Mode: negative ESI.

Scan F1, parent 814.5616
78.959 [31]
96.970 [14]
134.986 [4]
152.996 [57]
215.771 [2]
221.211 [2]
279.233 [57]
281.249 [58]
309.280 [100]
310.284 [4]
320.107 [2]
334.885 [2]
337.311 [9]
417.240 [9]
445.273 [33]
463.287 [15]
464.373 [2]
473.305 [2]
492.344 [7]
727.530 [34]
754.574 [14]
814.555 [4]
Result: Fragments are those of a phosphatidylserine. Mass fits PS 18:1_20:1, C44H82NO10P, as [M-H]-. Double-bond positions are not determined.
Fragment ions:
78.959 O3P-
96.970 H2O4P-
152.996 C3H6O5P-
279.233 C18H31O2-
281.249 C18H33O2-
309.280 C20H37O2-
337.311 C22H41O2-
445.273 C23H42O6P-
463.287 C26H42NO4P-•
727.530 C41H76O8P- loss of C3H5NO2
814.555 precursor

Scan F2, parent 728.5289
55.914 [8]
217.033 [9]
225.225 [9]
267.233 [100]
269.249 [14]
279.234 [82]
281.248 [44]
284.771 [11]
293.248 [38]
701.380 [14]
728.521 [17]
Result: Ion C40H75NO8P-, likely [M-H]- of C40H76NO8P; structure open. Likely class: Glycerophospholipids.
Fragment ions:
267.233 C17H31O2-
269.249 C17H33O2-
279.234 C18H31O2-
281.248 C18H33O2-
728.521 precursor

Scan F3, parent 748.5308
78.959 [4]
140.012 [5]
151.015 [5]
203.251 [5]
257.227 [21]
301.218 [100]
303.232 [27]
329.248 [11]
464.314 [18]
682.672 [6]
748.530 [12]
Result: The ion is C43H75NO7P-. Likely class: Glycerophospholipids.
Fragment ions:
78.959 O3P-
140.012 C2H7NO4P-
257.227 C19H29-
301.218 C20H29O2-
303.232 C20H31O2-
329.248 C22H33O2-
464.314 C23H47NO6P-
748.530 precursor

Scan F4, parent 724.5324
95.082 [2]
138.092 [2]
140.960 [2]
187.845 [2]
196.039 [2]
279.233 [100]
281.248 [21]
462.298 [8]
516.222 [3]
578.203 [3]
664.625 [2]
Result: Ion C41H75NO7P-, likely [M-H]- of C41H76NO7P; structure open. Likely class: Glycerophospholipids.
Fragment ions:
279.233 C18H31O2-
281.248 C18H33O2-
462.298 C23H45NO6P-

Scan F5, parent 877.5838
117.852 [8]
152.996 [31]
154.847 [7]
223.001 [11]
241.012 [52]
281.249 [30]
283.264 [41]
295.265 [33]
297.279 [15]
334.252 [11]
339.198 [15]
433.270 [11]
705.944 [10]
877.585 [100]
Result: Lipid: PI 37:1 (C46H87O13P, [M-H]-). Only the total of carbons and double bonds is known.
Fragment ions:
152.996 C3H6O5P-
223.001 C6H8O7P-
241.012 C6H10O8P-
281.249 C18H33O2-
283.264 C18H35O2-
295.265 C19H35O2-
334.252 C21H34O3-•
877.585 precursor

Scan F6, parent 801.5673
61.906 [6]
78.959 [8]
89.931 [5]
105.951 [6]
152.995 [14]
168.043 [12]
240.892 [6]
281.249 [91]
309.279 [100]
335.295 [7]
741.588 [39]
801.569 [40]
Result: Head-group and chain ions give phosphatidylglycerol (or its isomer BMP): PG 18:1_20:1, C44H83O10P, [M-H]-. Chain lengths come from the fragments; sn-positions and double-bond positions are open.
Fragment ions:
78.959 O3P-
152.995 C3H6O5P-
168.043 C8H8O4-•
281.249 C18H33O2-
309.279 C20H37O2-
335.295 C22H39O2-
801.569 precursor

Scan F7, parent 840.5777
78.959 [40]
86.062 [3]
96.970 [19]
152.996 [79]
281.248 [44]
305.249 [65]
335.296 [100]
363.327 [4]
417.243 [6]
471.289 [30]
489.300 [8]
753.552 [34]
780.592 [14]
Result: Ion C46H83NO10P-, likely [M-H]- of C46H84NO10P; structure open. Likely class: Glycerophospholipids.
Fragment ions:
78.959 O3P-
96.970 H2O4P-
152.996 C3H6O5P-
281.248 C18H33O2-
305.249 C20H33O2-
335.296 C22H39O2-
363.327 C24H43O2-
417.243 C28H33O3-
471.289 C25H44O6P-
489.300 C25H46O7P-

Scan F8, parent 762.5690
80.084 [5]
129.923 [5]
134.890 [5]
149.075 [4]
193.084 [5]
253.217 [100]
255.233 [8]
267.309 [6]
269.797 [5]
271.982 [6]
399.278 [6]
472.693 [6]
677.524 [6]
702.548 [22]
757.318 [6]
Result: The ion is C41H81NO9P-. Likely class: Glycerophospholipids.
Fragment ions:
253.217 C16H29O2-
255.233 C16H31O2-

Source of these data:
Organism or sample type: Homo sapiens
Acquired on: Thermo Q Exactive Orbitrap
Strain: LNCaP AI
Method: negative polarity, reversed-phase C18
Material: LNCaP AI cells
Extract: butanol-methanol (1:1)
Run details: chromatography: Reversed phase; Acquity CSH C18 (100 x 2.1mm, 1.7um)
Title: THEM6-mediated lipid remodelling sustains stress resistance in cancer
